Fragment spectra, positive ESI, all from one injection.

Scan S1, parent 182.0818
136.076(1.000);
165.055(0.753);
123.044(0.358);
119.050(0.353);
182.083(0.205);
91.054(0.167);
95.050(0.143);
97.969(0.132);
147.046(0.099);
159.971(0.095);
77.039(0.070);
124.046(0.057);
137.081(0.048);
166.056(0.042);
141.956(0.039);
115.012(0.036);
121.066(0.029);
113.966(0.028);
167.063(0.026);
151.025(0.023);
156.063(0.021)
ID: The ion is C9H12NO3+. Likely class: Carboxylic acids and derivatives. Estimated probability 1.00. It comes off at 31 s.
Peak assignments: 77.039: C6H5+ | 91.054: C7H7+ loss of C2H5NO3 | 95.050: C6H7O+ loss of C3H5NO2 | 119.050: C8H7O+ loss of CH5NO2 | 123.044: C7H7O2+ loss of C2H5NO | 136.076: C8H10NO+ loss of CH2O2 | 165.055: C9H9O3+ loss of NH3 | 182.083: C9H12NO3+ precursor

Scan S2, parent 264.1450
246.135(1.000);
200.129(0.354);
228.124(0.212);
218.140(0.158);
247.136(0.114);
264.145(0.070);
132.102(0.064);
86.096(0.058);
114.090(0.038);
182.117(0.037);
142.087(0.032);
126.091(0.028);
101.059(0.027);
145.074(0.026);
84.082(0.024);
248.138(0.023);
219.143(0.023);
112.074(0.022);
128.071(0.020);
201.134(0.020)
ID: C11H22NO6+; most likely C11H21NO6 as [M+H]+. No structure assigned. Likely class: Carboxylic acids and derivatives. Estimated probability 0.96. It comes off at 35 s.
Candidates for C11H21NO6 [M+H]+, with the chance of each: 19% CC(C)CC(NCC(=O)C(O)C(O)CO)C(=O)O | 11% CC(C)CC(NCC1(O)OCC(O)C1O)C(=O)O (in silico) | 4% CCC(C)C(NCC(=O)C(O)C(O)CO)C(=O)O | 66% something else
Peak assignments: 86.096: C5H12N+ | 132.102: C6H14NO2+ | 200.129: C10H18NO3+ loss of CH2O2 + H2O | 218.140: C10H20NO4+ loss of CH2O2 | 228.124: C11H18NO4+ loss of 2 H2O | 246.135: C11H20NO5+ loss of H2O | 264.145: C11H22NO6+ precursor

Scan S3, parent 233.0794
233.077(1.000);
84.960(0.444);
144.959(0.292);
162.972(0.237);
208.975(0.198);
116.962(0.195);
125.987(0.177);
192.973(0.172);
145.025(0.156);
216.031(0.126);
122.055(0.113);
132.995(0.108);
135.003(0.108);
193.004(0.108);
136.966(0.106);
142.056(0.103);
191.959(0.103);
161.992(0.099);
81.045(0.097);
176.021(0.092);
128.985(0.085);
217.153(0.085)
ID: Unknown. It comes off at 71 s.

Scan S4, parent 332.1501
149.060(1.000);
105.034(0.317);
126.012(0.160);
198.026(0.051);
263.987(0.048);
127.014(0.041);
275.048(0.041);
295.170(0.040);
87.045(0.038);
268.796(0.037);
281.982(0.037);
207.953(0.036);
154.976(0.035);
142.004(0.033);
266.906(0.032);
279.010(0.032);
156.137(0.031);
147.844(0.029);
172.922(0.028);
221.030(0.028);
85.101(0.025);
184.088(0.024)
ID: The ion is C18H22NO5+. Estimated probability 0.95. It comes off at 131 s.
Peak assignments: 105.034: C7H5O+ | 149.060: C9H9O2+

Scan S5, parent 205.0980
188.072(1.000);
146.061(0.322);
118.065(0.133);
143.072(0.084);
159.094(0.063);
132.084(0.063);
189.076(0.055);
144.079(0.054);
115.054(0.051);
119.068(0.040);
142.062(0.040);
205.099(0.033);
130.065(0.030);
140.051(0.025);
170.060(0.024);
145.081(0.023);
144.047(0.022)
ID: Neutral formula C11H12N2O2 ([M+H]+); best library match Tryptophan, SMILES c1ccc2[nH]cc(CC(N)C(=O)O)c2c1. The spectrum does not separate it from O=C(O)CNCc1c[nH]c2ccccc12. Class: Organoheterocyclic compounds / Indoles and derivatives. It comes off at 149 s.
Peak assignments: 118.065: C8H8N+ loss of C3H5NO2 | 130.065: C9H8N+ loss of C2H5NO2 | 146.061: C9H8NO+ loss of C2H5NO | 170.060: C11H8NO+ loss of H2O + NH3 | 188.072: C11H10NO2+ loss of NH3 | 205.099: C11H13N2O2+ precursor

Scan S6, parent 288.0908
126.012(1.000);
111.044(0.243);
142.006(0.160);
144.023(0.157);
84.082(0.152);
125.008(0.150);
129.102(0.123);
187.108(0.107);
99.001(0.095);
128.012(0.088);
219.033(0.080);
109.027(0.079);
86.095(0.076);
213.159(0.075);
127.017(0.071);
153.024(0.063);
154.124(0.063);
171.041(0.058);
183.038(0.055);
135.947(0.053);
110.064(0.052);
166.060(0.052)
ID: Unknown. It comes off at 152 s.

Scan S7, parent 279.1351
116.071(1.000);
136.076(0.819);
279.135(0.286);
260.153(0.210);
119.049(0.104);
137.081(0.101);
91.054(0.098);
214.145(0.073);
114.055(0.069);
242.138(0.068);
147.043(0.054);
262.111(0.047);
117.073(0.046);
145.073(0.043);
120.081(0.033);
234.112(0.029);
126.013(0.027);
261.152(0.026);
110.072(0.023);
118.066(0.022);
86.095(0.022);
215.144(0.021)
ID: Formula C14H18N2O4, ion [M+H]+. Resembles tyrosyl-proline (NC(Cc1ccc(O)cc1)C(=O)N1CCCC1C(=O)O) but not peak for peak; possibly an isomer. Belongs to Carboxylic acids and derivatives. It comes off at 153 s.
Peak assignments: 91.054: C7H7+ | 114.055: C5H8NO2+ | 116.071: C5H10NO2+ | 119.049: C8H7O+ | 120.081: C8H10N+ | 136.076: C8H10NO+ | 279.135: C14H19N2O4+ precursor

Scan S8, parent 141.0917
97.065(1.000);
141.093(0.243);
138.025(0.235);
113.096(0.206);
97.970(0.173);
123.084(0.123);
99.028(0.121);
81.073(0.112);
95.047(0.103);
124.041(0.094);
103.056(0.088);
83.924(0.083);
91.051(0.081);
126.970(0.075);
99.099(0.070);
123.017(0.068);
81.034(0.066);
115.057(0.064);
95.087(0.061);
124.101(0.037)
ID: The ion is C8H13O2+. Estimated probability 0.99. It comes off at 154 s.
Peak assignments: 81.034: C5H5O+ loss of C3H8O | 97.065: C6H9O+ loss of C2H4O | 113.096: C7H13O+ loss of CO | 141.093: C8H13O2+ precursor

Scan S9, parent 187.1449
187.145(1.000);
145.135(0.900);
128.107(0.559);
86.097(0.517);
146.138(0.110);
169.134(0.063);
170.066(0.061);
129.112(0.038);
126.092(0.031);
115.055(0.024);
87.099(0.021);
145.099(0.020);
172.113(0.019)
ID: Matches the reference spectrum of N-(5-acetamidopentyl)acetamide. Formula C9H18N2O2, ion [M+H]+, structure N(CCCCCNC(C)=O)C(C)=O. Class: Carboxylic acids and derivatives. It comes off at 156 s.
Peak assignments: 86.097: C5H12N+ | 126.092: C7H12NO+ loss of C2H7NO | 128.107: C7H14NO+ (*CCCCCNC(C)=O) | 145.135: C7H17N2O+ loss of C2H2O | 169.134: C9H17N2O+ loss of H2O | 187.145: C9H19N2O2+ precursor

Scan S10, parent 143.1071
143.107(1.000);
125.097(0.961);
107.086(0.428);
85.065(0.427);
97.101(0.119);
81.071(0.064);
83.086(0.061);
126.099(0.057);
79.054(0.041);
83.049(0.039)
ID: C8H15O2+; most likely C8H14O2 as [M+H]+. No structure assigned. Estimated probability 0.79. It comes off at 157 s.
Peak assignments: 79.054: C6H7+ loss of C2H8O2 | 81.071: C6H9+ loss of C2H6O2 | 83.049: C5H7O+ loss of C3H8O | 83.086: C6H11+ loss of C2H4O2 | 85.065: C5H9O+ loss of C3H6O | 97.101: C7H13+ loss of CH2O2 | 107.086: C8H11+ loss of 2 H2O | 125.097: C8H13O+ loss of H2O | 143.107: C8H15O2+ precursor

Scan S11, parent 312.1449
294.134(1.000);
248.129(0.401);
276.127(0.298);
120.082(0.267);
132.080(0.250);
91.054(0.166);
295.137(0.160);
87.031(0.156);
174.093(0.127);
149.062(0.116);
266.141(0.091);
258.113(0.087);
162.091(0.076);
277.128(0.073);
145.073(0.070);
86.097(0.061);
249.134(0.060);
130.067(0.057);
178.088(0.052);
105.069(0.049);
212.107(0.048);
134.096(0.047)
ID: C15H22NO6+; most likely C15H21NO6 as [M+H]+. No structure assigned. Estimated probability 0.97. It comes off at 157 s.
Candidates for C15H21NO6 [M+H]+, with the chance of each: 13% CC1OC(O)(CNC(Cc2ccccc2)C(=O)O)C(O)C1O (in silico) | 87% something else
Peak assignments: 86.097: C5H12N+ | 91.054: C7H7+ | 120.082: C8H10N+ | 132.080: C9H10N+ | 134.096: C9H12N+ | 162.091: C10H12NO+ | 174.093: C11H12NO+ | 178.088: C10H12NO2+ | 212.107: C14H14NO+ | 248.129: C14H18NO3+ loss of CH2O2 + H2O | 258.113: C15H16NO3+ loss of 3 H2O | 294.134: C15H20NO5+ loss of H2O

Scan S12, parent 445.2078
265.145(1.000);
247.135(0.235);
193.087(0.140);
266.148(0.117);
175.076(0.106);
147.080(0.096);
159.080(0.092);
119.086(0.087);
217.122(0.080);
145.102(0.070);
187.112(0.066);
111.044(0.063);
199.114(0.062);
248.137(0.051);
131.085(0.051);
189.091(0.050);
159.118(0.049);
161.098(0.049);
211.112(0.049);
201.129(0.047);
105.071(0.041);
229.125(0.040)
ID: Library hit: CC(C=CC1(O)C2(C)COC1(C)CC(OC1OC(CO)C(O)C(O)C1O)C2)=CC(=O)O; C21H32O10; [M+H]+. Isomers are not excluded. Belongs to Lipids and lipid-like molecules > Prenol lipids. It comes off at 166 s.
Peak assignments: 105.071: C8H9+ | 111.044: C6H7O2+ | 119.086: C9H11+ | 131.085: C10H11+ | 145.102: C11H13+ | 147.080: C10H11O+ | 159.080: C11H11O+ | 159.118: C12H15+ | 175.076: C11H11O2+ | 187.112: C13H15O+ | 189.091: C12H13O2+ | 193.087: C11H13O3+ | 211.112: C15H15O+ | 217.122: C14H17O2+ | 265.145: C15H21O4+

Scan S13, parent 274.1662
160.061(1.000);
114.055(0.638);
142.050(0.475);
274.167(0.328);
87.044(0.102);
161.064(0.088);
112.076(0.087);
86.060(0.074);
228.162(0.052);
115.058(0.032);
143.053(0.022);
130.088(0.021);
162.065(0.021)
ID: C13H24NO5+; most likely C13H23NO5 as [M+H]+. No structure assigned. Likely class: Carboxylic acids and derivatives. Estimated probability 0.99. It comes off at 169 s.
Candidates for C13H23NO5 [M+H]+, with the chance of each: 21% CCCCCC(=O)CC(NCCCC(=O)O)C(=O)O (in silico) | 79% something else
Peak assignments: 86.060: C4H8NO+ | 87.044: C4H7O2+ | 112.076: C6H10NO+ | 114.055: C5H8NO2+ | 142.050: C6H8NO3+ | 160.061: C6H10NO4+ | 274.167: C13H24NO5+ precursor

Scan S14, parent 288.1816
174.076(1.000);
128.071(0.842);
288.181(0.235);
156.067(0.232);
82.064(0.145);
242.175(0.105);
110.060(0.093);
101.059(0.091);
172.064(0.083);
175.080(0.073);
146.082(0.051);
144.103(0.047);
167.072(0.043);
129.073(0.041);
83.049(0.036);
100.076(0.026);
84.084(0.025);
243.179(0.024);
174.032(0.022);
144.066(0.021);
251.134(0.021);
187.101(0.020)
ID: The ion is C14H26NO5+. Likely class: Carboxylic acids and derivatives. Estimated probability 1.00. It comes off at 171 s.
Peak assignments: 82.064: C5H8N+ | 110.060: C6H8NO+ | 128.071: C6H10NO2+ | 146.082: C6H12NO3+ | 156.067: C7H10NO3+ | 174.076: C7H12NO4+ | 242.175: C13H24NO3+ loss of CH2O2 | 288.181: C14H26NO5+ precursor

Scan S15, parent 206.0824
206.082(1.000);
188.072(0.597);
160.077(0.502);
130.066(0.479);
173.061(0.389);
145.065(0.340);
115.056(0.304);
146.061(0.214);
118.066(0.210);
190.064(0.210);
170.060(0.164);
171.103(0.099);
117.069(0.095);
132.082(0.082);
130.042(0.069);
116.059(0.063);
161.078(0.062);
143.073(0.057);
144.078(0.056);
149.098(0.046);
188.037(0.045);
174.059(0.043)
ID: [M+H]+ of C11H11NO3. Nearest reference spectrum Indolelactic acid, c1cccc2[nH]cc(CC(O)C(=O)O)c12; the fit is partial, so an isomer is as likely. (Organoheterocyclic compounds > Indoles and derivatives). It comes off at 176 s.
Peak assignments: 118.066: C8H8N+ loss of C3H4O3 | 130.066: C9H8N+ loss of C2H4O3 | 132.082: C9H10N+ loss of C2H2O3 | 146.061: C9H8NO+ loss of C2H4O2 | 160.077: C10H10NO+ loss of CH2O2 | 170.060: C11H8NO+ loss of 2 H2O | 188.072: C11H10NO2+ loss of H2O | 206.082: C11H12NO3+ precursor

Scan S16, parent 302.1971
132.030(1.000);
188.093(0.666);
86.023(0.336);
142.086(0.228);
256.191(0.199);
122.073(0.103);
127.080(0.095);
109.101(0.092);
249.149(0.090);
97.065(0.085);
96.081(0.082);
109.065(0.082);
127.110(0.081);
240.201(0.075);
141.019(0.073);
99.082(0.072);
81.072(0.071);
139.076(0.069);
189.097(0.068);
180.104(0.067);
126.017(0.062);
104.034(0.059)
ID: The ion is C15H28NO5+. Estimated probability 0.93. It comes off at 179 s.
Peak assignments: 96.081: C6H10N+ | 97.065: C6H9O+ | 99.082: C6H11O+ | 104.034: C3H6NO3+ | 109.065: C7H9O+ | 109.101: C8H13+ | 122.073: C8H10O+• | 132.030: C4H6NO4+ | 139.076: C8H11O2+ | 141.019: C6H5O4+ | 142.086: C7H12NO2+ | 188.093: C8H14NO4+ | 249.149: C15H21O3+ loss of 2 H2O + NH3 | 256.191: C14H26NO3+ loss of CH2O2

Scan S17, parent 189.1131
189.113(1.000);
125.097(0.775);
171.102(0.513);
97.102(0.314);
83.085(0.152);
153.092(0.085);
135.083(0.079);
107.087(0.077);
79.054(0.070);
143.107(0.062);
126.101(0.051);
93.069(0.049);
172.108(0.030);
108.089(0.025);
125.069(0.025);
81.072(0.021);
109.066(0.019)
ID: Neutral formula C9H16O4 ([M+H]+); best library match Azelaic acid, SMILES O=C(O)CCCCCCCC(=O)O. In shorthand, FA 9:1;O2. Belongs to Fatty Acyls. It comes off at 180 s.
Peak assignments: 83.085: C6H11+ | 97.102: C7H13+ loss of C2H4O4 | 125.097: C8H13O+ loss of CH2O2 + H2O | 143.107: C8H15O2+ loss of CH2O2 | 153.092: C9H13O2+ loss of 2 H2O | 171.102: C9H15O3+ loss of H2O | 189.113: C9H17O4+ precursor

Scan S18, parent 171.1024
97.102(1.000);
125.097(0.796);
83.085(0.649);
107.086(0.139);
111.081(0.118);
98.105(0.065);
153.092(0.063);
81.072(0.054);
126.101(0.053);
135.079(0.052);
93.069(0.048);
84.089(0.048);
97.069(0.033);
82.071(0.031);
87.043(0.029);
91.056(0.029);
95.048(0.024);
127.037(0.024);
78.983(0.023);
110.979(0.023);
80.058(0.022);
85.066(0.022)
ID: The ion is C9H15O3+. Estimated probability 1.00. It comes off at 180 s.
Peak assignments: 83.085: C6H11+ loss of C3H4O3 | 93.069: C7H9+ loss of C2H6O3 | 97.102: C7H13+ loss of C2H2O3 | 107.086: C8H11+ loss of CH2O2 + H2O | 111.081: C7H11O+ loss of C2H4O2 | 125.097: C8H13O+ loss of CH2O2 | 153.092: C9H13O2+ loss of H2O

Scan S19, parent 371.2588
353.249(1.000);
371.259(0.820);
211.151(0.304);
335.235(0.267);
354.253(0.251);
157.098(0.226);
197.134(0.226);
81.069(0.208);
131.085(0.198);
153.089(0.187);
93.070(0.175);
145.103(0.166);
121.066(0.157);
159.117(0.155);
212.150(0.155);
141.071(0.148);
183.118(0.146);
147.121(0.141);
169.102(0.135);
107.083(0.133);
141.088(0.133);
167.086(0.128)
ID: The ion is C24H35O3+. Estimated probability 0.99. It comes off at 193 s.
Peak assignments: 93.070: C7H9+ | 121.066: C8H9O+ | 141.071: C11H9+ | 145.103: C11H13+ | 159.117: C12H15+ | 167.086: C13H11+ | 169.102: C13H13+ | 183.118: C14H15+ | 197.134: C15H17+ | 353.249: C24H33O2+ loss of H2O | 371.259: C24H35O3+ precursor

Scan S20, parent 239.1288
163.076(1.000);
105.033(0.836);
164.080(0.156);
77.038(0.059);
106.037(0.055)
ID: C13H19O4+; most likely C13H18O4 as [M+H]+. No structure assigned. Likely class: Benzene and substituted derivatives. Estimated probability 1.00. It comes off at 209 s.
Candidates for C13H18O4 [M+H]+, with the chance of each: 30% 1-(2-hydroxypropoxy)propan-2-yl benzoate, CC(O)COCC(C)OC(=O)c1ccccc1 | 12% 3-(3-hydroxypropoxy)propyl benzoate, O=C(OCCCOCCCO)c1ccccc1 | 6% 2-(2-hydroxypropoxy)propyl benzoate, CC(O)COC(C)COC(=O)c1ccccc1 | 6% 1-(1-hydroxypropan-2-yloxy)propan-2-yl benzoate, CC(CO)OCC(C)OC(=O)c1ccccc1 | 3% 2-(1-hydroxypropan-2-yloxy)propyl benzoate, CC(CO)OC(C)COC(=O)c1ccccc1 | 43% something else
Peak assignments: 77.038: C6H5+ | 105.033: C7H5O+ | 163.076: C10H11O2+ loss of C3H8O2

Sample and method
Sample origin: Homo sapiens
Instrument: maXis
Extract: ethanol extraction
Recent antibiotic use: <1 week
Material: stool
Clinical group: rotavirus vaccine responder
Study: CMI - UVA Fecal Metabolomics 10.11.2018
Keywords: CMI, GNPS, Fecal, Metabolomics
Repository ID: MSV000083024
